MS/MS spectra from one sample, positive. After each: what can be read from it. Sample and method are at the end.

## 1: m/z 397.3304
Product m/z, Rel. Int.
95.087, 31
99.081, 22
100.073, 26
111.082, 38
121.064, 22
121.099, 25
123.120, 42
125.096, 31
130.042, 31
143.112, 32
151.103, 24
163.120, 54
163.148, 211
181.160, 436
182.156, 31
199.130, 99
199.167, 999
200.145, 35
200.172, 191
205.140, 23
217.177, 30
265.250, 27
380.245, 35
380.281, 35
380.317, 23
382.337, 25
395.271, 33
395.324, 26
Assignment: Ion formula C24H45O4+; adduct and structure open. Retention time: 357 s.
Assigned peaks: 163.148 = C12H19+; 181.160 = C12H21O+; 199.167 = C12H23O2+

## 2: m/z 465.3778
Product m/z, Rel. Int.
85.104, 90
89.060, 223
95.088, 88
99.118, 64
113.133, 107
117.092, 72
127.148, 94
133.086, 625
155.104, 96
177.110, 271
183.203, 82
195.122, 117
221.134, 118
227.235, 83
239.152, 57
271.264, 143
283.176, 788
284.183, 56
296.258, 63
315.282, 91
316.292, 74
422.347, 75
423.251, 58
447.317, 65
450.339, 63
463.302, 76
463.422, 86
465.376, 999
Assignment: Ion C25H53O7+, likely [M+H]+ of C25H52O7; structure open. Retention time: 403 s.
Chance of each structure for C25H52O7 [M+H]+: CCCCCCCCCCCCCOCCOCCOCCOCCOCCOCCO (34%); CC(C)CCCCCCCCCCOCCOCCOCCOCCOCCOCCO (13%); other (53%)
Assigned peaks: 99.118 = C7H15+; 113.133 = C8H17+; 117.092 = C6H13O2+; 127.148 = C9H19+; 195.122 = C8H19O5+; 227.235 = C15H31O+; 271.264 = C17H35O2+; 283.176 = C12H27O7+; 465.376 = precursor

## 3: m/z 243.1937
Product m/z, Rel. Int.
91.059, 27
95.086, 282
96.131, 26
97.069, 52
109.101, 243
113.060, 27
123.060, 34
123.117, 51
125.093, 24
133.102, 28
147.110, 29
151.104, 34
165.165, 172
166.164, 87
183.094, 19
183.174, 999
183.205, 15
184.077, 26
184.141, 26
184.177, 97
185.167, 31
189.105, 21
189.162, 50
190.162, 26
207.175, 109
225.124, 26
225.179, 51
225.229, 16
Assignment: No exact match. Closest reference: FA 12:1;O ([M+H]+ 215.1642), shifted by +28.0313 (+C2H4). Formula C14H26O3, [M+H]+. The scaffold is a hypothesis. Retention time: 354 s.
Assigned peaks: 95.086 = C7H11+; 109.101 = C8H13+; 113.060 = C6H9O2+; 123.117 = C9H15+; 133.102 = C10H13+; 165.165 = C12H21+ (loss of C2H6O3); 183.174 = C12H23O+ (loss of C2H4O2); 189.162 = C14H21+ (loss of 3 H2O); 207.175 = C14H23O+ (loss of 2 H2O)

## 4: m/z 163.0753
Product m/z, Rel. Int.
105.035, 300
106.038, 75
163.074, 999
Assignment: Ion formula C10H11O2+; adduct and structure open. Retention time: 425 s.
Chance of each structure for C10H10O2 [M+H]+: Benzoylacetone, CC(=O)CC(=O)c1ccccc1 (24%); Allyl benzoate, C=CCOC(=O)c1ccccc1 (18%); other (58%)
Assigned peaks: 105.035 = C7H5O+ (loss of C3H6O); 163.074 = precursor

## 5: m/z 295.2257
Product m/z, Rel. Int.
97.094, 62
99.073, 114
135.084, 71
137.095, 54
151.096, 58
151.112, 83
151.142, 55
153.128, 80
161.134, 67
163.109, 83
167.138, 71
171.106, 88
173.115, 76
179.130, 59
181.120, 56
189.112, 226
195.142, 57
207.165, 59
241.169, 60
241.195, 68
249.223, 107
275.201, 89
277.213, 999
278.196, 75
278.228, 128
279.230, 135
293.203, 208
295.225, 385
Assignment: Ion formula C18H31O3+; adduct and structure open. Retention time: 357 s.
Assigned peaks: 137.095 = C9H13O+; 151.112 = C10H15O+; 153.128 = C10H17O+; 161.134 = C12H17+; 241.195 = C18H25+ (loss of 3 H2O); 249.223 = C17H29O+ (loss of CH2O2); 277.213 = C18H29O2+ (loss of H2O); 295.225 = precursor

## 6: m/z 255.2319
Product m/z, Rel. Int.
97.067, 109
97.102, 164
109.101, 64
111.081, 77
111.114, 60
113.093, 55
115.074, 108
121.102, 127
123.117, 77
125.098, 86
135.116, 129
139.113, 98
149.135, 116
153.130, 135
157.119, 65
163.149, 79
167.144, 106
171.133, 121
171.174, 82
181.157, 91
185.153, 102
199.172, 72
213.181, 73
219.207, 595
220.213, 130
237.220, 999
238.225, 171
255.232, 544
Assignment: Ion formula C16H31O2+; adduct and structure open. Retention time: 430 s.
Assigned peaks: 97.102 = C7H13+; 109.101 = C8H13+; 111.081 = C7H11O+; 115.074 = C6H11O2+; 121.102 = C9H13+; 123.117 = C9H15+; 135.116 = C10H15+; 139.113 = C9H15O+; 167.144 = C11H19O+ (loss of C5H12O); 171.174 = C11H23O+ (loss of C5H8O); 185.153 = C11H21O2+ (loss of C5H10); 237.220 = C16H29O+ (loss of H2O); 255.232 = precursor

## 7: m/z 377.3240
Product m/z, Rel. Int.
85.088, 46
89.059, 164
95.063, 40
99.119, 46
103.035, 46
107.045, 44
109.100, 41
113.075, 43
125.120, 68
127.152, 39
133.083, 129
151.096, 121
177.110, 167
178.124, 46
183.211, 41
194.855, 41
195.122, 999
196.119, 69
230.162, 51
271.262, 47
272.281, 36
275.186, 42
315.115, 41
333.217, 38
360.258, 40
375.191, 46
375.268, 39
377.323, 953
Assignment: Ion C21H45O5+, likely [M+H]+ of C21H44O5; structure open. Class: Organooxygen compounds. Retention time: 398 s.
Chance of each structure for C21H44O5 [M+H]+: 2-[2-[2-(2-tridecoxyethoxy)ethoxy]ethoxy]ethanol, CCCCCCCCCCCCCOCCOCCOCCOCCO (38%); 2-[2-[2-(2-tridecan-5-yloxyethoxy)ethoxy]ethoxy]ethanol, CCCCCCCCC(CCCC)OCCOCCOCCOCCO (6%); 1-[2-[2-[2-(2-pentoxyethoxy)ethoxy]ethoxy]ethoxy]octane, CCCCCCCCOCCOCCOCCOCCOCCCCC (6%); 2-[2-[2-(2-tridecan-6-yloxyethoxy)ethoxy]ethoxy]ethanol, CCCCCCCC(CCCCC)OCCOCCOCCOCCO (6%); 2-[2-[2-(2-tridecan-7-yloxyethoxy)ethoxy]ethoxy]ethanol, CCCCCCC(CCCCCC)OCCOCCOCCOCCO (6%); other (38%)
Assigned peaks: 109.100 = C8H13+; 151.096 = C6H15O4+; 183.211 = C13H27+; 195.122 = C8H19O5+; 271.262 = C17H35O2+; 377.323 = precursor

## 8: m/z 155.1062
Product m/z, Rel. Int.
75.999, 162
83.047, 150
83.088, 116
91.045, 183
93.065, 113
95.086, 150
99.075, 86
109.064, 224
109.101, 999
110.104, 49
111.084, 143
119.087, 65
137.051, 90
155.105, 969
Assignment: Ion formula C9H15O2+; adduct and structure open. Retention time: 381 s.
Chance of each structure for C9H14O2 [M+H]+: Boschnialactone, CC1CCC2CC(=O)OCC12 (4%); 5-methyl-2-oxabicyclo[4.2.1]nonan-3-one, CC1CC(=O)OC2CCC1C2 (4%); 5-methyl-3a,4,5,6,7,7a-hexahydro-3H-1-benzofuran-2-one, CC1CCC2OC(=O)CC2C1 (4%); 3,3a,4,5,6,7,8,8a-octahydrocyclohepta[b]furan-2-one, O=C1CC2CCCCCC2O1 (3%); other (85%)
Assigned peaks: 95.086 = C7H11+ (loss of C2H4O2); 109.064 = C7H9O+ (loss of C2H6O); 109.101 = C8H13+ (loss of CH2O2); 119.087 = C9H11+ (loss of 2 H2O); 155.105 = precursor

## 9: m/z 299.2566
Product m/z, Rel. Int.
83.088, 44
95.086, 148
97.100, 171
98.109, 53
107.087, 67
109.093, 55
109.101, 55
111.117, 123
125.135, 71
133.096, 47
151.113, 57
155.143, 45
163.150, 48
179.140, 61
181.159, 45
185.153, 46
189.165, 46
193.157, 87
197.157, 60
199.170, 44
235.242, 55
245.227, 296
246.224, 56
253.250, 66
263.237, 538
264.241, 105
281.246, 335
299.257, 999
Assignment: Ion formula C18H35O3+; adduct and structure open. Retention time: 401 s.
Assigned peaks: 95.086 = C7H11+; 97.100 = C7H13+; 107.087 = C8H11+; 109.101 = C8H13+; 111.117 = C8H15+; 151.113 = C10H15O+; 155.143 = C10H19O+; 163.150 = C12H19+; 181.159 = C12H21O+; 185.153 = C11H21O2+; 199.170 = C12H23O2+; 235.242 = C17H31+ (loss of CH2O2 + H2O); 245.227 = C18H29+ (loss of 3 H2O); 263.237 = C18H31O+ (loss of 2 H2O); 281.246 = C18H33O2+ (loss of H2O); 299.257 = precursor

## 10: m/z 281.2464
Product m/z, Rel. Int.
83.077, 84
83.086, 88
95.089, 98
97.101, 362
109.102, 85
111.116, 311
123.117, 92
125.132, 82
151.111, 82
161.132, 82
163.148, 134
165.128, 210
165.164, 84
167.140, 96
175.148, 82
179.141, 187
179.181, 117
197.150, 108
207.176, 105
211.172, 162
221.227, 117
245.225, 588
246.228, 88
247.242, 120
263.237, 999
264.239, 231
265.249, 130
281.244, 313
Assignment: Ion formula C18H33O2+; adduct and structure open. Retention time: 441 s.
Assigned peaks: 83.086 = C6H11+; 97.101 = C7H13+; 109.102 = C8H13+; 111.116 = C8H15+; 123.117 = C9H15+; 125.132 = C9H17+; 151.111 = C10H15O+; 163.148 = C12H19+; 165.128 = C11H17O+; 165.164 = C12H21+; 179.181 = C13H23+; 207.176 = C14H23O+ (loss of C4H10O); 221.227 = C16H29+ (loss of C2H4O2); 245.225 = C18H29+ (loss of 2 H2O); 263.237 = C18H31O+ (loss of H2O); 281.244 = precursor

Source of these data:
Species: Homo sapiens
Acquired on: maXis
Run details: material: skin swab; clinical group: deceased; extract: 80% methanol; treatment: decomposition of donor body outdoors; method: reverse phase C18, positive ESI, maXis II
Project: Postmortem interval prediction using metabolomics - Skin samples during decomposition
